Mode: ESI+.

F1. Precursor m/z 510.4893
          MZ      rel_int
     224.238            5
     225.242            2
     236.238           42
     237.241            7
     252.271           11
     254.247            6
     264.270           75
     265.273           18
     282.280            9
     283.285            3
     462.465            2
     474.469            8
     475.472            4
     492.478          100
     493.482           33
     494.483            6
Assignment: Level 3: Cer 32:1;O2 | C32H63NO3 | [M+H]+. Sum composition; the individual chains are not resolved. tR 9.2 min.
Peak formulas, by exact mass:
- 224.238 C15H30N+
- 236.238 C16H30N+
- 254.247 C16H32NO+
- 264.270 C18H34N+
- 282.280 C18H36NO+
- 474.469 C32H60NO+
- 492.478 C32H62NO2+

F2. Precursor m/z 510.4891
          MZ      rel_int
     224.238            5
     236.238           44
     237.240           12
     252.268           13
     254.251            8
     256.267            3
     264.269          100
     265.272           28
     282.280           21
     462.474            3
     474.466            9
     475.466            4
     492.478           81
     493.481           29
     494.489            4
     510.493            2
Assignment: Fragments are those of a ceramide. Mass fits Cer 32:1;O2, C32H63NO3, as [M+H]+. Sum composition; the individual chains are not resolved. tR 9.2 min.
Peak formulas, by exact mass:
- 224.238 C15H30N+
- 236.238 C16H30N+
- 252.268 C17H34N+
- 264.269 C18H34N+
- 282.280 C18H36NO+
- 474.466 C32H60NO+
- 492.478 C32H62NO2+
- 510.493 C32H64NO3+ (precursor)

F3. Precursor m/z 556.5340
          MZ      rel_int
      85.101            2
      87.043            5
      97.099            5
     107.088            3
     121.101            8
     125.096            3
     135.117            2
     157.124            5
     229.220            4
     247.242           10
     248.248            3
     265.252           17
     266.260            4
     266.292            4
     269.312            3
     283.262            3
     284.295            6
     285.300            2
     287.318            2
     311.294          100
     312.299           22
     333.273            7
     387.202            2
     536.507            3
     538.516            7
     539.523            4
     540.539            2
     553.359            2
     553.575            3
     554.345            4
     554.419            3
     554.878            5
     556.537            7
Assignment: Ion C34H70NO4+, likely [M+NH4]+ of C34H66O4; structure open. tR 9.3 min.
Peak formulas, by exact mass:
- 87.043 C4H7O2+
- 121.101 C9H13+
- 247.242 C18H31+
- 265.252 C18H33O+
- 284.295 C18H38NO+
- 311.294 C20H39O2+
- 538.516 C34H68NO3+

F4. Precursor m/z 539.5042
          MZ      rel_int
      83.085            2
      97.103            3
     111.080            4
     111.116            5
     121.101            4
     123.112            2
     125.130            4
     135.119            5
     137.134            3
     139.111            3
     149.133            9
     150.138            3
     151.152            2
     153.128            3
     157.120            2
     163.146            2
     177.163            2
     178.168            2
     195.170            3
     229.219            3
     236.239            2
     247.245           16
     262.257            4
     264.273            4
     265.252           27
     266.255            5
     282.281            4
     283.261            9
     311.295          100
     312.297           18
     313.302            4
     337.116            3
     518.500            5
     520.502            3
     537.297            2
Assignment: The ion is C34H67O4+. Class: Fatty Acyls. tR 9.4 min.
Peak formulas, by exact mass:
- 111.080 C7H11O+
- 111.116 C8H15+
- 121.101 C9H13+
- 149.133 C11H17+
- 265.252 C18H33O+
- 283.261 C18H35O2+
- 311.295 C20H39O2+

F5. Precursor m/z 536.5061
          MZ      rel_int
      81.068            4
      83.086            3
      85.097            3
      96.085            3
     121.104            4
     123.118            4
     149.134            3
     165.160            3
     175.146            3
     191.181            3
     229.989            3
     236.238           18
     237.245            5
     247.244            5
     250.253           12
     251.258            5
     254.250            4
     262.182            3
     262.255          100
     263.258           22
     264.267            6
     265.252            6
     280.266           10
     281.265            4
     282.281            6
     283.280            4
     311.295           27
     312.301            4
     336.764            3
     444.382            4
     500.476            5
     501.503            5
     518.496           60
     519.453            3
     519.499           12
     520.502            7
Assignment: Ion C34H66NO3+, likely [M+H]+ of C34H65NO3; structure open. Class: Sphingolipids. tR 9.3 min.
Peak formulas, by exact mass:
- 236.238 C16H30N+
- 247.244 C18H31+
- 250.253 C17H32N+
- 262.255 C18H32N+
- 264.267 C18H34N+
- 265.252 C18H33O+
- 280.266 C18H34NO+
- 282.281 C18H36NO+
- 311.295 C20H39O2+
- 518.496 C34H64NO2+

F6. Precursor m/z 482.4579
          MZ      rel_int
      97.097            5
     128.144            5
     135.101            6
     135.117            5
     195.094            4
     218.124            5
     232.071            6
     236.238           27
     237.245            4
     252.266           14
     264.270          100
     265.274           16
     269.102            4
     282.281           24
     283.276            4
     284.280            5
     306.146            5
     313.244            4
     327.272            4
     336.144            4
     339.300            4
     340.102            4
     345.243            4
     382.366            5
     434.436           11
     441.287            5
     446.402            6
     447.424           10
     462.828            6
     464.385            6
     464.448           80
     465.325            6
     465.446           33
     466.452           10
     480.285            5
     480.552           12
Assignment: Head-group and chain ions give ceramide: Cer 18:1;O2/12:0, C30H59NO3, [M+H]+. Double-bond positions are not determined. tR 8.7 min.
Peak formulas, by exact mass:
- 128.144 C8H18N+
- 135.101 C6H15O3+
- 135.117 C10H15+
- 236.238 C16H30N+
- 264.270 C18H34N+
- 282.281 C18H36NO+
- 382.366 C24H48NO2+
- 434.436 C29H56NO+
- 464.448 C30H58NO2+

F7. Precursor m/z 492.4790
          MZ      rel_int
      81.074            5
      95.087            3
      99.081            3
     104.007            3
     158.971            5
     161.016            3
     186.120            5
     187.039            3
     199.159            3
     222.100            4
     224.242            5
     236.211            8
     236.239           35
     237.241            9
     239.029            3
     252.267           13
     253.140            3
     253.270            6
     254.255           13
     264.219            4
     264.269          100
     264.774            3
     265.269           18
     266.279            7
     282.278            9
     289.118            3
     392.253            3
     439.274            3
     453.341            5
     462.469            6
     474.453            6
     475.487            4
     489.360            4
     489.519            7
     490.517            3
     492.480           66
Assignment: The ion is C32H62NO2+. Class: Sphingolipids. tR 9.2 min.
Peak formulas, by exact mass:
- 236.239 C16H30N+
- 252.267 C17H34N+
- 264.269 C18H34N+
- 282.278 C18H36NO+
- 462.469 C31H60NO+
- 492.480 C32H62NO2+ (precursor)

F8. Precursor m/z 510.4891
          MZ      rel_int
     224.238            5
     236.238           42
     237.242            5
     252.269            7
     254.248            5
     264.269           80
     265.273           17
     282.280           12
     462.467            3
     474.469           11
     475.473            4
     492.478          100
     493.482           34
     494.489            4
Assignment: Lipid: Cer 32:1;O2 (C32H63NO3, [M+H]+). tR 9.2 min.
Peak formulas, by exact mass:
- 224.238 C15H30N+
- 236.238 C16H30N+
- 252.269 C17H34N+
- 254.248 C16H32NO+
- 264.269 C18H34N+
- 282.280 C18H36NO+
- 474.469 C32H60NO+
- 492.478 C32H62NO2+

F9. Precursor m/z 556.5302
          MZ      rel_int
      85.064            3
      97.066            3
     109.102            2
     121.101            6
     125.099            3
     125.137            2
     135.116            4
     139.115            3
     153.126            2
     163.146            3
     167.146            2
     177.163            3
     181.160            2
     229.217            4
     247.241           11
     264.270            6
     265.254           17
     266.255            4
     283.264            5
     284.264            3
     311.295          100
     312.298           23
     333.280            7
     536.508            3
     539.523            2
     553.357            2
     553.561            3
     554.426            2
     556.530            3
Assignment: Ion C34H70NO4+, likely [M+NH4]+ of C34H66O4; structure open. tR 9.4 min.
Peak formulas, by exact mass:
- 121.101 C9H13+
- 247.241 C18H31+
- 264.270 C18H34N+
- 265.254 C18H33O+
- 283.264 C18H35O2+
- 311.295 C20H39O2+
- 556.530 C34H70NO4+ (precursor)

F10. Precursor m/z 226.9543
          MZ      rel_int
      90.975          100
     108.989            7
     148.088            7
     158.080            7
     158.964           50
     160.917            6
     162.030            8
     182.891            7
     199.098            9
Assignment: Unknown. tR 9.2 min.

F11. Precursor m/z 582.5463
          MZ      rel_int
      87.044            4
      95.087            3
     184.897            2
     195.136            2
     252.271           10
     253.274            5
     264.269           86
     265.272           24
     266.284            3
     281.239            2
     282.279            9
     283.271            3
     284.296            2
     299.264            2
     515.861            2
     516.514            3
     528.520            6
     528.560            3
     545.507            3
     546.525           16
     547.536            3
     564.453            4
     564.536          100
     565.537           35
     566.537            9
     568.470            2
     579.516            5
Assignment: Ion C36H72NO4+, likely [M+H]+ of C36H71NO4; structure open. Class: Sphingolipids. tR 8.7 min.
Peak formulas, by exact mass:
- 264.269 C18H34N+
- 282.279 C18H36NO+
- 546.525 C36H68NO2+
- 564.536 C36H70NO3+

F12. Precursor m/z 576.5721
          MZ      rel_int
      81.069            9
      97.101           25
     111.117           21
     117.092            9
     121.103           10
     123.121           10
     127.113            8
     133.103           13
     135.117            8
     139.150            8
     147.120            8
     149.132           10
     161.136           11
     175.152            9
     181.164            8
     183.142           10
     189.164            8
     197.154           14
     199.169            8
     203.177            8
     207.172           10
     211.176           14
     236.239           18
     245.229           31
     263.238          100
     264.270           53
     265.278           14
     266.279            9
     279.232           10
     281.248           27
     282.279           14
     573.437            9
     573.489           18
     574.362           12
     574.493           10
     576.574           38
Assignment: Ion formula probably C38H74NO2+. tR 8.8 min.
Peak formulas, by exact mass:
- 81.069 C6H9+
- 97.101 C7H13+
- 111.117 C8H15+
- 117.092 C6H13O2+
- 135.117 C10H15+
- 149.132 C11H17+
- 189.164 C14H21+
- 197.154 C12H21O2+
- 199.169 C12H23O2+
- 236.239 C16H30N+
- 263.238 C18H31O+
- 264.270 C18H34N+
- 279.232 C18H31O2+
- 281.248 C18H33O2+
- 282.279 C18H36NO+
- 576.574 C38H74NO2+ (precursor)

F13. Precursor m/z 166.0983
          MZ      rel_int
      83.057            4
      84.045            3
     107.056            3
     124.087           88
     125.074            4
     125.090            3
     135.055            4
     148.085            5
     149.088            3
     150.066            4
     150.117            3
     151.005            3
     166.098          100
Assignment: Ion C8H12N3O+, likely [M+H]+ of C8H11N3O; structure open. Class: Organonitrogen compounds. tR 8.5 min.
Peak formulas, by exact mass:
- 124.087 C6H10N3+
- 135.055 C7H7N2O+
- 150.066 C7H8N3O+
- 166.098 C8H12N3O+ (precursor)
Candidates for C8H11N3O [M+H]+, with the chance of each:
- N-(4,6-dimethylpyrimidin-2-yl)acetamide, CC(=O)Nc1nc(C)cc(C)n1 0.05
- N-(2,5-dimethylpyrimidin-4-yl)acetamide, CC(=O)Nc1nc(C)ncc1C (in silico) 0.05
- none of these 0.90

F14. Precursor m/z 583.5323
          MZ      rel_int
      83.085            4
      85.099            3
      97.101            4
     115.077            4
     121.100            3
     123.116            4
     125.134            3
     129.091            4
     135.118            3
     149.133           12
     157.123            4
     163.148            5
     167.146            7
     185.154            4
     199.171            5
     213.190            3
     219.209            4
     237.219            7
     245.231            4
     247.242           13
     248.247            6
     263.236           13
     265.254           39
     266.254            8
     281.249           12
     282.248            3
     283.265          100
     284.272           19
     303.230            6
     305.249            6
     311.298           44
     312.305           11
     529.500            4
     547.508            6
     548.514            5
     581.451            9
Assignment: Ion C36H71O5+, likely [M+H]+ of C36H70O5; structure open. Class: Fatty Acyls. tR 9.4 min.
Peak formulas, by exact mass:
- 83.085 C6H11+
- 97.101 C7H13+
- 115.077 C6H11O2+
- 123.116 C9H15+
- 129.091 C7H13O2+
- 149.133 C11H17+
- 163.148 C12H19+
- 247.242 C18H31+
- 263.236 C18H31O+
- 265.254 C18H33O+
- 281.249 C18H33O2+
- 283.265 C18H35O2+
- 303.230 C20H31O2+
- 305.249 C20H33O2+
- 547.508 C36H67O3+
Candidates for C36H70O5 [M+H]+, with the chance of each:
- 12-(12-hydroxyoctadecanoyloxy)octadecanoic acid, CCCCCCC(O)CCCCCCCCCCC(=O)OC(CCCCCC)CCCCCCCCCCC(=O)O 0.13
- 12-(7-hydroxyoctadecanoyloxy)octadecanoic acid, CCCCCCCCCCCC(O)CCCCCC(=O)OC(CCCCCC)CCCCCCCCCCC(=O)O 0.06
- none of these 0.81

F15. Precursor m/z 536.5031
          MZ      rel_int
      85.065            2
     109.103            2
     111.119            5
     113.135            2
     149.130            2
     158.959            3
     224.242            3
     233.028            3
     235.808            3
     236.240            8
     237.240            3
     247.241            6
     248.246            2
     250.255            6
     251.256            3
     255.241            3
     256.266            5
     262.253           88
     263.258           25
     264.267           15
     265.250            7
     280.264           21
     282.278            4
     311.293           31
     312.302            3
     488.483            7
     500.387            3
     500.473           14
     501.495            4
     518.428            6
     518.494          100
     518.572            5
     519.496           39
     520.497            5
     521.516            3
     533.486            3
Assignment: Ion C34H66NO3+, likely [M+H]+ of C34H65NO3; structure open. Class: Sphingolipids. tR 9.3 min.
Peak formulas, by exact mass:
- 247.241 C18H31+
- 250.255 C17H32N+
- 256.266 C16H34NO+
- 262.253 C18H32N+
- 264.267 C18H34N+
- 280.264 C18H34NO+
- 311.293 C20H39O2+
- 488.483 C33H62NO+
- 518.494 C34H64NO2+

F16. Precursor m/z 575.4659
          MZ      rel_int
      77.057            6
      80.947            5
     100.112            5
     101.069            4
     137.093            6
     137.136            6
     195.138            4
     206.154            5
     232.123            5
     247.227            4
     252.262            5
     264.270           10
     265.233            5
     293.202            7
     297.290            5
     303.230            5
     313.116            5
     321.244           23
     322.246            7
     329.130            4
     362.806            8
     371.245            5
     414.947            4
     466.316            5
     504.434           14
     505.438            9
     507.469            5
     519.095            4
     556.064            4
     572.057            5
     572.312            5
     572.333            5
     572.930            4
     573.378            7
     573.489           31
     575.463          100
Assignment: No confident match or formula. tR 8.7 min.

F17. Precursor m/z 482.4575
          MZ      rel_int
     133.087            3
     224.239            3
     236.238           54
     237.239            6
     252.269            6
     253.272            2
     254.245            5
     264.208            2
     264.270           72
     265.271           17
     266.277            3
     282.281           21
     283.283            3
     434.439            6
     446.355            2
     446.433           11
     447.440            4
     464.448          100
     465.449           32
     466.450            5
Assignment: [M+H]+ of Cer 30:1;O2, C30H59NO3 (rule-based lipid annotation). Only the total of carbons and double bonds is known. tR 8.7 min.
Peak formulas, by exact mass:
- 236.238 C16H30N+
- 252.269 C17H34N+
- 264.270 C18H34N+
- 282.281 C18H36NO+
- 434.439 C29H56NO+
- 446.433 C30H56NO+
- 464.448 C30H58NO2+

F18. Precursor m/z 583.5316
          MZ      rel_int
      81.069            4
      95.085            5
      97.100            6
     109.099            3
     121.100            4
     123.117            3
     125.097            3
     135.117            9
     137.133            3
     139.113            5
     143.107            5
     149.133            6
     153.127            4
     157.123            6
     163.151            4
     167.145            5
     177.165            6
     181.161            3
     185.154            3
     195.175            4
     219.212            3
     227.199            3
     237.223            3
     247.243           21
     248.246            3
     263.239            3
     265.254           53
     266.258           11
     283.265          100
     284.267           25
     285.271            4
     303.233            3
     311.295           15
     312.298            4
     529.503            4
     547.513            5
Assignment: The ion is C36H71O5+. Class: Fatty Acyls. tR 9.4 min.
Peak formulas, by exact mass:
- 95.085 C7H11+
- 97.100 C7H13+
- 135.117 C10H15+
- 143.107 C8H15O2+
- 149.133 C11H17+
- 153.127 C10H17O+
- 157.123 C9H17O2+
- 177.165 C13H21+
- 247.243 C18H31+
- 265.254 C18H33O+
- 283.265 C18H35O2+
- 311.295 C20H39O2+
- 547.513 C36H67O3+

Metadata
Source: Homo sapiens
Mass spectrometer: impact
Method: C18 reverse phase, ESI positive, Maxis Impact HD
Extract: ethanol-water (9:1)
Time: day 6
Material: feces
Clinical group: healthy
Title: Malawi Legume Study
Tags: Stool, metabolomics
Accession: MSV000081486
